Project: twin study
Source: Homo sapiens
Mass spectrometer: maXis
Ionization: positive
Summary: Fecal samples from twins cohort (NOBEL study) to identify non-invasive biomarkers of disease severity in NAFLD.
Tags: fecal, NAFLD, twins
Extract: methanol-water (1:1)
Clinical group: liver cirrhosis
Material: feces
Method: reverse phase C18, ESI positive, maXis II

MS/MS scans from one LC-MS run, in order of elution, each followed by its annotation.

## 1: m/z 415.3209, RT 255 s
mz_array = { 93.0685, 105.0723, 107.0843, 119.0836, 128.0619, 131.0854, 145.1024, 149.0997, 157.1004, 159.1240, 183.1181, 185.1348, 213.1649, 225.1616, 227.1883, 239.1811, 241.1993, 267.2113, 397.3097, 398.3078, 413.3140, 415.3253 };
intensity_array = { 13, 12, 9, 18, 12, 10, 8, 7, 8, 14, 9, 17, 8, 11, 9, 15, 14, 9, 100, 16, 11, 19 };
assignment = ["C7H9+", "", "C8H11+", "", "C10H8+•", "C10H11+", "", "", "C12H13+", "", "", "", "", "C17H21+", "", "", "", "C20H27+", "C27H41O2+ (H2O lost)", "", "", ""]
Annotation: Ion formula C27H43O3+; adduct and structure open. Likely class: Steroids and steroid derivatives. Estimated probability 0.98.

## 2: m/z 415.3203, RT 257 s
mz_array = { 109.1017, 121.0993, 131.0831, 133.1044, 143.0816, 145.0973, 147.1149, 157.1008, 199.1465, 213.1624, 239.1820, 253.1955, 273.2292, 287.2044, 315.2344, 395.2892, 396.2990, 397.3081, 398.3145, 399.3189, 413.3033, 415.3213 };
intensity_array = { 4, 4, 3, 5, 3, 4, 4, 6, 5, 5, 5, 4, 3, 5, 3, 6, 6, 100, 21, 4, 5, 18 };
assignment = ["", "", "", "", "", "", "", "C12H13+", "C15H19+", "C16H21+", "", "C19H25+", "", "", "", "", "", "C27H41O2+ (H2O lost)", "C27H42O2+•", "", "", "C27H43O3+ precursor"]
Annotation: Ion formula C27H43O3+; adduct and structure open. Likely class: Steroids and steroid derivatives. Estimated probability 1.00.

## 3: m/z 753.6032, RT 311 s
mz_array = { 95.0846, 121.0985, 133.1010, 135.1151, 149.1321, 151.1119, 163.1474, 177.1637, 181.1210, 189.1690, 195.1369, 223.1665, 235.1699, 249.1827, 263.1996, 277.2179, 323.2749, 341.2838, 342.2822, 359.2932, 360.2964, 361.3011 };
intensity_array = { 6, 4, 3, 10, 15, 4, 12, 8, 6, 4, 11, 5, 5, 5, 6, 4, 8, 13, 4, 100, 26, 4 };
assignment = ["C7H11+", "", "", "C10H15+", "C11H17+", "", "C12H19+", "C13H21+", "C11H17O2+", "", "C12H19O2+", "", "C15H23O2+", "C16H25O2+", "C17H27O2+", "", "", "C24H37O+", "", "C24H39O2+", "", ""]
Annotation: Ion formula C48H81O6+; adduct and structure open. Estimated probability 1.00.

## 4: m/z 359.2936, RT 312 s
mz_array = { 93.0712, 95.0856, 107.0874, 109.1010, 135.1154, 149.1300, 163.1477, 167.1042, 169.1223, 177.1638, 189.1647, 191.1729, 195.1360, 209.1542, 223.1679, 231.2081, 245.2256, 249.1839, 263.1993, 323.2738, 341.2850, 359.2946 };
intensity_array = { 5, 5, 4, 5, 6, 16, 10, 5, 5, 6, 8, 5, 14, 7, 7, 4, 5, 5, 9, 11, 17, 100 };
assignment = ["", "C7H11+", "", "C8H13+", "C10H15+", "", "C12H19+", "", "C10H17O2+", "C13H21+", "", "", "C12H19O2+", "C13H21O2+", "C14H23O2+", "C17H27+", "C18H29+", "C16H25O2+", "C17H27O2+ (C7H12 lost)", "C24H35+ (2 H2O lost)", "C24H37O+ (H2O lost)", "C24H39O2+ precursor"]
Annotation: Ion formula C24H39O2+; adduct and structure open. Estimated probability 1.00.

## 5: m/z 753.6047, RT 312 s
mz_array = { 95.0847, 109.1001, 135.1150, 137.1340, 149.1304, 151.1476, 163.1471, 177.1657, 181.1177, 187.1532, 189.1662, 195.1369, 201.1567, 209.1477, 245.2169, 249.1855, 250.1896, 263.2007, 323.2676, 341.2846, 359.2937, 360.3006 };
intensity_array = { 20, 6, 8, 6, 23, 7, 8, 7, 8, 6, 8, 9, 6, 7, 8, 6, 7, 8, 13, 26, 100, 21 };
assignment = ["C7H11+", "C8H13+", "", "", "", "C11H19+", "C12H19+", "", "", "", "", "C12H19O2+", "", "", "", "C16H25O2+", "", "C17H27O2+", "", "C24H37O+", "C24H39O2+", "C24H40O2+•"]
Annotation: Ion formula C48H81O6+; adduct and structure open. Estimated probability 1.00.

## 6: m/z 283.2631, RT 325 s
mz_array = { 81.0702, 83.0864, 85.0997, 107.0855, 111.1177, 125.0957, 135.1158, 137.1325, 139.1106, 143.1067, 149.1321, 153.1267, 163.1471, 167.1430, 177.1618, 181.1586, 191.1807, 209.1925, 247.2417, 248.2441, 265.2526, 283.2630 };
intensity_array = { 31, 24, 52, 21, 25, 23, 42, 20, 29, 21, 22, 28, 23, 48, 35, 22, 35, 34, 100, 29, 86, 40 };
assignment = ["C6H9+", "C6H11+", "C6H13+", "C8H11+", "", "C8H13O+", "C10H15+", "C10H17+", "C9H15O+", "C8H15O2+", "C11H17+", "C10H17O+", "", "C11H19O+", "", "C12H21O+", "", "", "C18H31+ (2 H2O lost)", "", "C18H33O+ (H2O lost)", "C18H35O2+ precursor"]
Annotation: Ion formula C18H35O2+; adduct and structure open. Estimated probability 1.00.

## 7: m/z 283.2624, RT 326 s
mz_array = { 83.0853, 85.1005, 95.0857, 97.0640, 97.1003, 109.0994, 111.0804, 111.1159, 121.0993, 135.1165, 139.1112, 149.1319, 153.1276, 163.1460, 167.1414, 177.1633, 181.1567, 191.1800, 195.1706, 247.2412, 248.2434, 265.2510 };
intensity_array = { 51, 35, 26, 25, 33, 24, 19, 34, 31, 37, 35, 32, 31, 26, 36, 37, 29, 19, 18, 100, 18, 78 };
assignment = ["C6H11+", "C6H13+", "C7H11+", "C6H9O+", "C7H13+", "", "C7H11O+", "C8H15+", "", "C10H15+", "C9H15O+", "C11H17+", "C10H17O+", "", "C11H19O+", "", "C12H21O+", "", "", "C18H31+ (2 H2O lost)", "", "C18H33O+ (H2O lost)"]
Annotation: Ion formula C18H35O2+; adduct and structure open. Estimated probability 1.00.

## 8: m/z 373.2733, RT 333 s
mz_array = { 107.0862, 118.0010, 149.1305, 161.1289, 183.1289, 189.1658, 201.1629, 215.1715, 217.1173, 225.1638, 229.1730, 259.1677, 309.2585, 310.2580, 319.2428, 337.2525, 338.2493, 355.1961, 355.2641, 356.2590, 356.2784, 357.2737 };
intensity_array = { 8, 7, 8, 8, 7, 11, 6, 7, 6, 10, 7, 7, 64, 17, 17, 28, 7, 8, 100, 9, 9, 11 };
assignment = ["C8H11+", "", "", "", "", "", "C15H21+", "", "", "C17H21+", "", "C17H23O2+", "C23H33+ (CH2O2 + H2O lost)", "", "C24H31+ (3 H2O lost)", "C24H33O+ (2 H2O lost)", "", "", "C24H35O2+ (H2O lost)", "", "", ""]
Annotation: Ion formula C24H37O3+; adduct and structure open. Likely class: Steroids and steroid derivatives. Estimated probability 1.00.

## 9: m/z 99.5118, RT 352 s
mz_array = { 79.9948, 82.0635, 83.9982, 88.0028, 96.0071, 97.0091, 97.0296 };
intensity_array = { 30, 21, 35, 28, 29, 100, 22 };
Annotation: No annotation.

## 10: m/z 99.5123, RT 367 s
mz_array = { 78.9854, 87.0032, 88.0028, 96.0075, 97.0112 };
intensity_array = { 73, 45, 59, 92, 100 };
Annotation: Unknown.

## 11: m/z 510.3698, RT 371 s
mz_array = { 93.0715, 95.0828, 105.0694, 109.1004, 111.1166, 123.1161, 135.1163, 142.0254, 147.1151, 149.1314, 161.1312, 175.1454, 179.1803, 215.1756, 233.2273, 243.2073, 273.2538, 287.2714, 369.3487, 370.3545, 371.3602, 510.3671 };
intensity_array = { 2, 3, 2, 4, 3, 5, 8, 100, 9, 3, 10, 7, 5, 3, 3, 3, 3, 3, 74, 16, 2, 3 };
assignment = ["", "", "C8H9+", "C8H13+", "C8H15+", "C9H15+", "C10H15+", "C2H9NO4P+", "C11H15+", "C11H17+", "C12H17+", "", "", "", "C17H29+", "", "", "C21H35+", "C27H45+", "", "", "C29H53NO4P+ precursor"]
Annotation: C29H52NO4P, [M+H]+: CC(C)CCCC(C)C1CCC2C3CC=C4CC(OP(=O)(O)OCCN)CCC4(C)C3CCC12C or an isomer (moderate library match).

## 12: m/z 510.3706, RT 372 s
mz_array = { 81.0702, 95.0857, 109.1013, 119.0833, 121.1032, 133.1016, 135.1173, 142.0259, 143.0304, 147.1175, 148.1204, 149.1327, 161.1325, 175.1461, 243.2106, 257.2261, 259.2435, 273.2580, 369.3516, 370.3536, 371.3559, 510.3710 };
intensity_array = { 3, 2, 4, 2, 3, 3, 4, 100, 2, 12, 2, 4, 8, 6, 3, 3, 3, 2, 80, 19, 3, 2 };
assignment = ["C6H9+", "C7H11+", "C8H13+", "", "", "C10H13+", "C10H15+", "C2H9NO4P+", "", "C11H15+", "", "C11H17+", "C12H17+", "C13H19+", "C18H27+", "C19H29+", "", "C20H33+", "C27H45+", "", "", "C29H53NO4P+ precursor"]
Annotation: [M+H]+ of C29H52NO4P; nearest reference CC(C)CCCC(C)C1CCC2C3CC=C4CC(OP(=O)(O)OCCN)CCC4(C)C3CCC12C, or a close isomer.

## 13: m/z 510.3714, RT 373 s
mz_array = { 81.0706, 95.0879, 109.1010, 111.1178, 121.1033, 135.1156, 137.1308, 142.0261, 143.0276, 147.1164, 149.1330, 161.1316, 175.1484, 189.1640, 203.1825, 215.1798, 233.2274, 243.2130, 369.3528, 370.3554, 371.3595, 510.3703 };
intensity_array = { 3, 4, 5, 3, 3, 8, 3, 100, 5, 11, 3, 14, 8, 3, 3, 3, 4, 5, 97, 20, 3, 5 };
assignment = ["C6H9+", "", "C8H13+", "", "", "C10H15+", "C10H17+", "C2H9NO4P+", "", "C11H15+", "C11H17+", "C12H17+", "C13H19+", "C14H21+", "", "C16H23+", "", "", "C27H45+", "", "", "C29H53NO4P+ precursor"]
Annotation: [M+H]+ of C29H52NO4P; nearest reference CC(C)CCCC(C)C1CCC2C3CC=C4CC(OP(=O)(O)OCCN)CCC4(C)C3CCC12C, or a close isomer.

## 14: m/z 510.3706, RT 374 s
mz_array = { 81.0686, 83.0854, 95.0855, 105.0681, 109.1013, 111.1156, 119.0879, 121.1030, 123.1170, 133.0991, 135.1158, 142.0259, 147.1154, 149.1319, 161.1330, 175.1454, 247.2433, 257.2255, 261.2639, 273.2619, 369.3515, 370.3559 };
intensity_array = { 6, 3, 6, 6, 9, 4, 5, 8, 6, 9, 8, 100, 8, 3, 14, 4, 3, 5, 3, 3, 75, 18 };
assignment = ["C6H9+", "C6H11+", "C7H11+", "", "C8H13+", "C8H15+", "", "", "C9H15+", "", "C10H15+", "C2H9NO4P+", "C11H15+", "C11H17+", "C12H17+", "", "", "C19H29+", "", "", "C27H45+", ""]
Annotation: [M+H]+ of C29H52NO4P; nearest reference CC(C)CCCC(C)C1CCC2C3CC=C4CC(OP(=O)(O)OCCN)CCC4(C)C3CCC12C, or a close isomer.

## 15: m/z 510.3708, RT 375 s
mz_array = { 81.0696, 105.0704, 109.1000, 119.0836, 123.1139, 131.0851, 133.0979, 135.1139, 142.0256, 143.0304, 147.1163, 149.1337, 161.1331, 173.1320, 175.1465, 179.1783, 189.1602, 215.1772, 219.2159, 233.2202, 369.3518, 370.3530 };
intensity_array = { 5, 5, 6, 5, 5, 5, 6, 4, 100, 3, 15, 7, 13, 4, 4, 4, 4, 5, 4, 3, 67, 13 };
assignment = ["C6H9+", "C8H9+", "C8H13+", "", "", "", "", "", "C2H9NO4P+", "", "C11H15+", "", "C12H17+", "C13H17+", "C13H19+", "C13H23+", "", "C16H23+", "", "", "C27H45+", ""]
Annotation: Level 3: C29H52NO4P | [M+H]+ | C12=CCC3C(CCC4(C)C(C(C)CCCC(C)C)CCC34)C1(C)CCC(OP(=O)(O)OCCN)C2 or isomer

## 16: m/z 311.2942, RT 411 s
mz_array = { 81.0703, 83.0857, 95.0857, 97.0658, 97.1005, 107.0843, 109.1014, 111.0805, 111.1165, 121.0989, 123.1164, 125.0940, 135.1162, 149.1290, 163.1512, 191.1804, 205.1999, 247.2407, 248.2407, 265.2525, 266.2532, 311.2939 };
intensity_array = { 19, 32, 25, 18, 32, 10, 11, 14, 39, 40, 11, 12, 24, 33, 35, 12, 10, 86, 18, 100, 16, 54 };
assignment = ["C6H9+", "C6H11+", "C7H11+", "", "C7H13+", "C8H11+", "C8H13+", "C7H11O+", "C8H15+", "", "C9H15+", "", "C10H15+", "", "", "", "", "C18H31+ (C2H8O2 lost)", "", "C18H33O+ (C2H6O lost)", "", "C20H39O2+ precursor"]
Annotation: Ion C20H39O2+, likely [M+H]+ of C20H38O2; structure open. Likely class: Fatty Acyls. Estimated probability 0.95.

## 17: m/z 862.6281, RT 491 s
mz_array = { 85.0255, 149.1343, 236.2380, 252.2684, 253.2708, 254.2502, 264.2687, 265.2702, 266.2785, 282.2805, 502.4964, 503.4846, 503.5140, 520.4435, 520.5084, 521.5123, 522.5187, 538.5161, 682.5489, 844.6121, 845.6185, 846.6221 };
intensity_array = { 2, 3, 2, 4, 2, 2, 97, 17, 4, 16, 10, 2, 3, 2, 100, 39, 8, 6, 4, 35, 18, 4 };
assignment = ["", "", "", "C17H34N+", "", "", "C18H34N+", "", "", "", "C34H64NO+", "", "", "", "C34H66NO2+", "", "C34H68NO2+", "C34H68NO3+", "", "C46H86NO12+ (H2O lost)", "C46H87NO12+•", ""]
Annotation: C46H87NO13, seen as [M+H]+: Hex2Cer 18:1;O2/16:0.

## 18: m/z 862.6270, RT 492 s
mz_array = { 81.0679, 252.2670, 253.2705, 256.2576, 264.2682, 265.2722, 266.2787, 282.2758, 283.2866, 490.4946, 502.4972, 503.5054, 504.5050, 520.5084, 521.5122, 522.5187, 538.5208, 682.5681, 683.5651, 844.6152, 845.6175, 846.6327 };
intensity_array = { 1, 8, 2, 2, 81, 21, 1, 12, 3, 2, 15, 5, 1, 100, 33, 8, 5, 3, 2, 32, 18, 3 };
assignment = ["", "C17H34N+", "", "", "C18H34N+", "", "", "C18H36NO+", "", "C33H64NO+", "C34H64NO+", "", "", "C34H66NO2+", "", "C34H68NO2+", "C34H68NO3+", "", "", "C46H86NO12+ (H2O lost)", "C46H87NO12+•", ""]
Annotation: C46H87NO13, seen as [M+H]+: Hex2Cer 18:1;O2/16:0.

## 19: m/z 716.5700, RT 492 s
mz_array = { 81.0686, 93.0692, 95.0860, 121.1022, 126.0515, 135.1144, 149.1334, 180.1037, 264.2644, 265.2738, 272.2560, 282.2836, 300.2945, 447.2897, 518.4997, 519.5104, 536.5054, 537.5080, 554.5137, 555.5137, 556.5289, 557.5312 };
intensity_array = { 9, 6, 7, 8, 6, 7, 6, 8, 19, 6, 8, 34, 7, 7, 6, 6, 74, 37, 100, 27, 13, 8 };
assignment = ["C6H9+", "C7H9+", "C7H11+", "", "", "", "", "", "", "", "C16H34NO2+", "", "", "", "", "C35H67O2+", "C34H66NO3+", "", "C34H68NO4+", "C38H67O2+", "C34H70NO4+", "C38H69O2+"]
Annotation: Ion C40H78NO9+, likely [M+H]+ of C40H77NO9; structure open. Likely class: Sphingolipids. Estimated probability 0.94.

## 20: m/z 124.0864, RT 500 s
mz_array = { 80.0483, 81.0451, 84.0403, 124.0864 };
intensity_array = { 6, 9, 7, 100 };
assignment = ["C5H6N+ (CH4N2 lost)", "C4H5N2+ (C2H5N lost)", "", "C6H10N3+ precursor"]
Annotation: Ion C6H10N3+, likely [M+H]+ of C6H9N3; structure open. Estimated probability 0.98.
Ranked candidates for C6H9N3 [M+H]+: Ampyzine, CN(C)c1cnccn1, p=35%; 2,3,4,5-tetrahydro-1H-pyrrolo[2,3-b]pyrazine, c1cc2c([nH]1)NCCN2, p=3%; 3-cyclopropylpyrazol-1-amine, Nn1ccc(C2CC2)n1, p=3%; not listed, p=59%
